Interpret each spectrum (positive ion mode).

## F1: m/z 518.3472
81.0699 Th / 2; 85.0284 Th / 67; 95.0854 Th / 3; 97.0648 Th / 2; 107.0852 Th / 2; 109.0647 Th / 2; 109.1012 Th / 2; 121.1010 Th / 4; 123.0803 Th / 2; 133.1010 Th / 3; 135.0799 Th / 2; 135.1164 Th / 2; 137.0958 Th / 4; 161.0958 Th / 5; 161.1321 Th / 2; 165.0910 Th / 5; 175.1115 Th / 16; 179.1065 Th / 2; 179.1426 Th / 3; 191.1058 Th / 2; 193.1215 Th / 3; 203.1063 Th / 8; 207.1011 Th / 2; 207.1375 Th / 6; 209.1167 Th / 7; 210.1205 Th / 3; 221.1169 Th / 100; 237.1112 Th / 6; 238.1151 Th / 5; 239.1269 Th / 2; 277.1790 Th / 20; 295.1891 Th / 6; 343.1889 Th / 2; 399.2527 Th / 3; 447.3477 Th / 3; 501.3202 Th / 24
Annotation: Ion C30H48NO6+, likely [M+NH4]+ of C30H44O6; structure open. Estimated probability 0.84. tR 665 s.
Annotated peaks: 501.3202 C30H45O6+ loss of NH3; 295.1891 C17H27O4+; 277.1790 C17H25O3+; 237.1112 C13H17O4+; 221.1169 C13H17O3+; 209.1167 C12H17O3+; 207.1375 C13H19O2+; 203.1063 C13H15O2+; 175.1115 C12H15O+; 165.0910 C10H13O2+; 161.0958 C11H13O+; 137.0958 C9H13O+; 121.1010 C9H13+; 85.0284 C4H5O2+

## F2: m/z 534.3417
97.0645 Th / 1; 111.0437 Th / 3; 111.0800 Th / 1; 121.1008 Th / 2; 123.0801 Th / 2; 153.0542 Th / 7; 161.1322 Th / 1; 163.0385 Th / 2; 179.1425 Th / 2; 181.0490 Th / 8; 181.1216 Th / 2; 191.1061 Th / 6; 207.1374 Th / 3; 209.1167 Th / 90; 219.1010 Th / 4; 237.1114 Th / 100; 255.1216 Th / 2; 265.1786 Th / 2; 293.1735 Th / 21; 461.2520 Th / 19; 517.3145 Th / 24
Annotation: Ion C30H48NO7+, likely [M+NH4]+ of C30H44O7; structure open. Estimated probability 0.93. tR 662 s.
Annotated peaks: 517.3145 C30H45O7+ loss of NH3; 461.2520 C26H37O7+ loss of C4H11N; 293.1735 C17H25O4+; 237.1114 C13H17O4+; 209.1167 C12H17O3+; 191.1061 C12H15O2+; 181.0490 C9H9O4+; 153.0542 C8H9O3+

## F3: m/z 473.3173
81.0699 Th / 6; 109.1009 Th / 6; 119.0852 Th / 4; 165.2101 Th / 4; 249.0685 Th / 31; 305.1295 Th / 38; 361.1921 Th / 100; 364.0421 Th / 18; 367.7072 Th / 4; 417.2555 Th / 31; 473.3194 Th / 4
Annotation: Ion C29H46O3P+, likely [M+H]+ of C29H45O3P; structure open. Estimated probability 0.90. tR 712 s.
Annotated peaks: 473.3194 C29H46O3P+ precursor; 417.2555 C25H38O3P+ loss of C4H8; 361.1921 C21H30O3P+; 305.1295 C17H22O3P+; 109.1009 C8H13+; 81.0699 C6H9+
Possible structures for C29H45O3P [M+H]+ (probability): 0.25 CC(C)(C)c1ccc(OP(C)(=O)Oc2ccc(C(C)(C)C)cc2C(C)(C)C)c(C(C)(C)C)c1; 0.14 bis(2,4-ditert-butylphenyl) methyl phosphite, COP(Oc1ccc(C(C)(C)C)cc1C(C)(C)C)Oc1ccc(C(C)(C)C)cc1C(C)(C)C; 0.11 Cc1cc(C(C)(C)C)c(OP(O)Oc2ccc(C(C)(C)C)cc2C(C)(C)C)c(C(C)(C)C)c1; 0.50 other

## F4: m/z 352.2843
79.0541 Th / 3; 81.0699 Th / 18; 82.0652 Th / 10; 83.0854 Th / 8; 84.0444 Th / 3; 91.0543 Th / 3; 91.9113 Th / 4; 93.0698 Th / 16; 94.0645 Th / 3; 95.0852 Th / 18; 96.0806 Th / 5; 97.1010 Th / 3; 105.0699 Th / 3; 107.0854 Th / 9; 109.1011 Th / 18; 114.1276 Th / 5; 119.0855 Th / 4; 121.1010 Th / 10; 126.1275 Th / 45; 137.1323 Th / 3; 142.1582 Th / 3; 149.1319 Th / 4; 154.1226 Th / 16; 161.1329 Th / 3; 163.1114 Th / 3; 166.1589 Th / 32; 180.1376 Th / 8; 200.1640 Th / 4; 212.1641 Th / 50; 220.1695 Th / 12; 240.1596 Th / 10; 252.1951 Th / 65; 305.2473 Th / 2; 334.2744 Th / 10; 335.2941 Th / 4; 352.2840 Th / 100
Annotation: The ion is C21H38NO3+. Estimated probability 0.99. tR 703 s.
Annotated peaks: 352.2840 C21H38NO3+ precursor; 334.2744 C21H36NO2+ loss of H2O; 252.1951 C15H26NO2+; 240.1596 C13H22NO3+; 220.1695 C14H22NO+; 212.1641 C12H22NO2+; 200.1640 C11H22NO2+; 180.1376 C11H18NO+; 166.1589 C11H20N+; 163.1114 C11H15O+; 161.1329 C12H17+; 154.1226 C9H16NO+; 149.1319 C11H17+; 142.1582 C9H20N+; 137.1323 C10H17+; 126.1275 C8H16N+; 121.1010 C9H13+; 119.0855 C9H11+; 114.1276 C7H16N+; 109.1011 C8H13+; 107.0854 C8H11+; 105.0699 C8H9+; 97.1010 C7H13+; 96.0806 C6H10N+; 95.0852 C7H11+; 94.0645 C6H8N+; 93.0698 C7H9+; 91.0543 C7H7+; 84.0444 C4H6NO+; 83.0854 C6H11+; 82.0652 C5H8N+; 81.0699 C6H9+; 79.0541 C6H7+

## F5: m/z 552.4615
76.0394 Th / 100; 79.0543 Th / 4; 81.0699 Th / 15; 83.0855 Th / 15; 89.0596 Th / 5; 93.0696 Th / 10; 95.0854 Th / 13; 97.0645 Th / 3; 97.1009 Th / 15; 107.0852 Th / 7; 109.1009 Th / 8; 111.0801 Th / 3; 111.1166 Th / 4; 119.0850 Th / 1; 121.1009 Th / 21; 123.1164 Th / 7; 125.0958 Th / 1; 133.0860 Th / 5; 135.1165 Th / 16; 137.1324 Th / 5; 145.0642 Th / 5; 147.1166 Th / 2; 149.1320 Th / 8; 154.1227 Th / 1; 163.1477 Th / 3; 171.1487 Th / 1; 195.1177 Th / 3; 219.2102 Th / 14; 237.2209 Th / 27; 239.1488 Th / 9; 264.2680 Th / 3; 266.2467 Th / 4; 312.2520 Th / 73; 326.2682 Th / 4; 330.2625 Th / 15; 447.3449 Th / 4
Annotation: The ion is C33H62NO5+. Likely class: Carboxylic acids and derivatives. Estimated probability 1.00. tR 696 s.
Annotated peaks: 330.2625 C18H36NO4+; 312.2520 C18H34NO3+; 266.2467 C17H32NO+; 237.2209 C16H29O+; 219.2102 C16H27+; 149.1320 C11H17+; 145.0642 C10H9O+; 137.1324 C10H17+; 135.1165 C10H15+; 123.1164 C9H15+; 121.1009 C9H13+; 111.1166 C8H15+; 109.1009 C8H13+; 107.0852 C8H11+; 97.1009 C7H13+; 95.0854 C7H11+; 93.0696 C7H9+; 83.0855 C6H11+; 81.0699 C6H9+; 79.0543 C6H7+; 76.0394 C2H6NO2+

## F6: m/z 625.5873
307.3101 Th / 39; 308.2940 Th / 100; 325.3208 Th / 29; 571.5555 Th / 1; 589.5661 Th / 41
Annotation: The ion is C38H77N2O4+. Estimated probability 0.97. tR 727 s.
Annotated peaks: 589.5661 C38H73N2O2+ loss of 2 H2O; 325.3208 C20H41N2O+; 308.2940 C20H38NO+; 307.3101 C20H39N2+

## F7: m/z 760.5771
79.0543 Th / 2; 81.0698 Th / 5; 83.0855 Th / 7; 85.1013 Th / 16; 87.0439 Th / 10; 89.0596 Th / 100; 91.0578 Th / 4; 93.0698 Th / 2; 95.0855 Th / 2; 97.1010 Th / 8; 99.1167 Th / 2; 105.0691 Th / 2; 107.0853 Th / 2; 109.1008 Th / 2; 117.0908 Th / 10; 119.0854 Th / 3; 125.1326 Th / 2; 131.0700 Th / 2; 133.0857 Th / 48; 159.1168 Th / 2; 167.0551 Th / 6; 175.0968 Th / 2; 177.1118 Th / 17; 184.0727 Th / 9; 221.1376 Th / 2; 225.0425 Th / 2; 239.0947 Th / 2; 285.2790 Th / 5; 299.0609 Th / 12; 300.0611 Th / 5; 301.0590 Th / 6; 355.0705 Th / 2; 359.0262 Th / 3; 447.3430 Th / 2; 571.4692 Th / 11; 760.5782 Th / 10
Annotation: Ion C38H82NO13+, likely [M+NH4]+ of C38H78O13; structure open. Estimated probability 0.95. tR 673 s.
Annotated peaks: 760.5782 C38H82NO13+ precursor; 299.0609 C9H15O11+; 285.2790 C18H37O2+; 177.1118 C8H17O4+; 167.0551 C5H11O6+; 117.0908 C6H13O2+; 97.1010 C7H13+; 89.0596 C4H9O2+; 87.0439 C4H7O2+; 85.1013 C6H13+; 83.0855 C6H11+; 81.0698 C6H9+
Possible structures for C38H78O13 [M+NH4]+ (probability): 0.48 CCCCCCCCCCCCCCOCCOCCOCCOCCOCCOCCOCCOCCOCCOCCOCCOCCO; 0.52 other

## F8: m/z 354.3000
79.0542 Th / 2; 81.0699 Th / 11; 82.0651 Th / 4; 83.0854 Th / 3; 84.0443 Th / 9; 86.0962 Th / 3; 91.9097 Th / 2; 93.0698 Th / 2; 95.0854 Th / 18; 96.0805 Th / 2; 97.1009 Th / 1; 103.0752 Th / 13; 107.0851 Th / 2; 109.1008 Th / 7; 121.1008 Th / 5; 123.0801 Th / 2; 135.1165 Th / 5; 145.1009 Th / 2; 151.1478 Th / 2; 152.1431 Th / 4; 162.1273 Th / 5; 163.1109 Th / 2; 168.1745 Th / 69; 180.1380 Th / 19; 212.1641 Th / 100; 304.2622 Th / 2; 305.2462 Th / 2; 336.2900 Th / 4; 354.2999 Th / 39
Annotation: The ion is C21H40NO3+. Estimated probability 0.95. tR 731 s.
Annotated peaks: 354.2999 C21H40NO3+ precursor; 336.2900 C21H38NO2+ loss of H2O; 212.1641 C12H22NO2+; 180.1380 C11H18NO+; 168.1745 C11H22N+; 162.1273 C11H16N+; 135.1165 C10H15+; 121.1008 C9H13+; 109.1008 C8H13+; 103.0752 C5H11O2+; 95.0854 C7H11+; 84.0443 C4H6NO+; 81.0699 C6H9+

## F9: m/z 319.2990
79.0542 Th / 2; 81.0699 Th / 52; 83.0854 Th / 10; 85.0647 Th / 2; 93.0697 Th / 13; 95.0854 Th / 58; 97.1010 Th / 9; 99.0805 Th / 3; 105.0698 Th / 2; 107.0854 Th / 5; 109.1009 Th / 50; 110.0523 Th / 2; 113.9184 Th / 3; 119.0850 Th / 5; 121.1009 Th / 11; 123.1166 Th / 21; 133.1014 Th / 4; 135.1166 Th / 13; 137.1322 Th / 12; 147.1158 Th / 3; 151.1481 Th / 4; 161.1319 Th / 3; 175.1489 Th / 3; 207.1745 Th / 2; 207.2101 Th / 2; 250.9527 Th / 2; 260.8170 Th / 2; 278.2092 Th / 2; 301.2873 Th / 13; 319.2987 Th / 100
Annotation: The ion is C22H39O+. Estimated probability 1.00. tR 705 s.
Annotated peaks: 319.2987 C22H39O+ precursor; 301.2873 C22H37+ loss of H2O; 207.2101 C15H27+; 161.1319 C12H17+; 151.1481 C11H19+; 147.1158 C11H15+; 137.1322 C10H17+; 135.1166 C10H15+; 123.1166 C9H15+; 121.1009 C9H13+; 119.0850 C9H11+; 109.1009 C8H13+; 107.0854 C8H11+; 105.0698 C8H9+; 99.0805 C6H11O+; 97.1010 C7H13+; 95.0854 C7H11+; 93.0697 C7H9+; 83.0854 C6H11+; 81.0699 C6H9+

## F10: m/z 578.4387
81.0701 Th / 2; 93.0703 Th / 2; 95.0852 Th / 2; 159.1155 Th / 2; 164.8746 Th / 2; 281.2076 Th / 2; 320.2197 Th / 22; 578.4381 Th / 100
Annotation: Ion C32H61NNaO6+, likely [M+Na]+ of C32H61NO6; structure open. This ion alone may not settle the call. Estimated probability 0.91. tR 750 s.
Annotated peaks: 578.4381 C32H61NNaO6+ precursor; 320.2197 C17H31NNaO3+; 281.2076 C15H30NaO3+; 95.0852 C7H11+; 93.0703 C7H9+; 81.0701 C6H9+

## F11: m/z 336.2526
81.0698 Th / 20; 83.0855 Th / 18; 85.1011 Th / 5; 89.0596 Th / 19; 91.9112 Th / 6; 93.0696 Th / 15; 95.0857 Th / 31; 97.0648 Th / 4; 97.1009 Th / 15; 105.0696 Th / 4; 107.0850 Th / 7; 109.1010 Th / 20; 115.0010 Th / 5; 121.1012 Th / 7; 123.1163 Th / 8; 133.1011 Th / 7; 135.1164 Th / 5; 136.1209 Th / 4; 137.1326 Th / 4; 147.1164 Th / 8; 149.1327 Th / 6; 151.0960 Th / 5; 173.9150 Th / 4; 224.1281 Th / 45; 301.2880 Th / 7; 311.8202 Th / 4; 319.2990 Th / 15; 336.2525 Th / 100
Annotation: The ion is C20H34NO3+. Estimated probability 0.99. tR 673 s.
Annotated peaks: 336.2525 C20H34NO3+ precursor; 224.1281 C12H18NO3+; 149.1327 C11H17+; 147.1164 C11H15+; 137.1326 C10H17+; 135.1164 C10H15+; 123.1163 C9H15+; 121.1012 C9H13+; 109.1010 C8H13+; 107.0850 C8H11+; 105.0696 C8H9+; 97.1009 C7H13+; 97.0648 C6H9O+; 95.0857 C7H11+; 93.0696 C7H9+; 85.1011 C6H13+; 83.0855 C6H11+; 81.0698 C6H9+

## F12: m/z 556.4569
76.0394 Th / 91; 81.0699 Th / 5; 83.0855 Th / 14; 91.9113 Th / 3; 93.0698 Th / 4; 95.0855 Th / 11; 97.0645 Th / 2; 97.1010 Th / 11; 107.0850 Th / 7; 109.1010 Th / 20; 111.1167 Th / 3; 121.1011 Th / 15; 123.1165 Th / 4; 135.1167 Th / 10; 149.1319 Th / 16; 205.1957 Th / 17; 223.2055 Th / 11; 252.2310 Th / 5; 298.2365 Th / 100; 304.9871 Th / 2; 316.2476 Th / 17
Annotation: Ion C32H62NO6+, likely [M+H]+ of C32H61NO6; structure open. Estimated probability 0.98. tR 750 s.
Annotated peaks: 316.2476 C17H34NO4+; 298.2365 C17H32NO3+; 252.2310 C16H30NO+; 223.2055 C15H27O+; 149.1319 C11H17+; 135.1167 C10H15+; 123.1165 C9H15+; 121.1011 C9H13+; 109.1010 C8H13+; 107.0850 C8H11+; 97.1010 C7H13+; 95.0855 C7H11+; 93.0698 C7H9+; 83.0855 C6H11+; 81.0699 C6H9+; 76.0394 C2H6NO2+
Possible structures for C32H61NO6 [M+H]+ (probability): 0.14 CC(C)CCCCCCCCCC(O)CC(=O)OC(CCCCCCCCCC(C)C)CC(=O)NCC(=O)O (in silico); 0.86 other

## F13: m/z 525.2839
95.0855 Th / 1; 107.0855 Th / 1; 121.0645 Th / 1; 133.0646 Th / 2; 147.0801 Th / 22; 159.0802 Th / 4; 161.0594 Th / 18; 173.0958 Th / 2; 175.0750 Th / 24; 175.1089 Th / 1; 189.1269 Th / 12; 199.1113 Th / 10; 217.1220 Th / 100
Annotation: Level 4: C31H41O7+. tR 660 s.
Annotated peaks: 217.1220 C14H17O2+; 199.1113 C14H15O+; 189.1269 C13H17O+; 175.0750 C11H11O2+; 161.0594 C10H9O2+; 147.0801 C10H11O+

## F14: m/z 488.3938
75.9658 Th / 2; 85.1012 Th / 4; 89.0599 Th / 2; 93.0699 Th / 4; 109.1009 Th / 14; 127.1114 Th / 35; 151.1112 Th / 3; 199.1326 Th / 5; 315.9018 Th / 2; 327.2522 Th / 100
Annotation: The ion is C27H54NO6+. Estimated probability 1.00. tR 746 s.
Annotated peaks: 327.2522 C19H35O4+; 199.1326 C11H19O3+; 127.1114 C8H15O+; 109.1009 C8H13+; 93.0699 C7H9+; 85.1012 C6H13+

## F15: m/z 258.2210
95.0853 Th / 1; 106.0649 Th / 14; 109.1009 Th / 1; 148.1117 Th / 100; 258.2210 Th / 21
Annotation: Ion C18H28N+, likely [M+H]+ of C18H27N; structure open. Estimated probability 0.96. tR 698 s.
Annotated peaks: 258.2210 C18H28N+ precursor; 148.1117 C10H14N+; 106.0649 C7H8N+

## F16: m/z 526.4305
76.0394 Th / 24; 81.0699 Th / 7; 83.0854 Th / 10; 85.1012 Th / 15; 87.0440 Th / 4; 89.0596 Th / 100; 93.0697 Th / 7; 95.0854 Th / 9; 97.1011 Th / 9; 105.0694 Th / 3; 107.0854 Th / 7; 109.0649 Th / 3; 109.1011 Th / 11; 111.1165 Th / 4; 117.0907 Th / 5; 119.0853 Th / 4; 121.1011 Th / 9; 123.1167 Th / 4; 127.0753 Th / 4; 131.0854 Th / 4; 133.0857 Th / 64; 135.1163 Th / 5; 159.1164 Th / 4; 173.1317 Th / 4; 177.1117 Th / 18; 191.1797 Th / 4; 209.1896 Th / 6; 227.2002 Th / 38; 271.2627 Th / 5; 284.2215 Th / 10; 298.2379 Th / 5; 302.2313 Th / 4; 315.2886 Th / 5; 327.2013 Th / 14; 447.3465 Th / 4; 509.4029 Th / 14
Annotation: The ion is C27H60NO8+. Estimated probability 0.95. tR 665 s.
Annotated peaks: 509.4029 C27H57O8+ loss of NH3; 327.2013 C14H31O8+; 284.2215 C16H30NO3+; 271.2627 C17H35O2+; 227.2002 C14H27O2+; 209.1896 C14H25O+; 191.1797 C14H23+; 135.1163 C10H15+; 127.0753 C7H11O2+; 123.1167 C9H15+; 121.1011 C9H13+; 119.0853 C9H11+; 117.0907 C6H13O2+; 111.1165 C8H15+; 109.1011 C8H13+; 107.0854 C8H11+; 97.1011 C7H13+; 95.0854 C7H11+; 93.0697 C7H9+; 85.1012 C6H13+; 83.0854 C6H11+; 81.0699 C6H9+
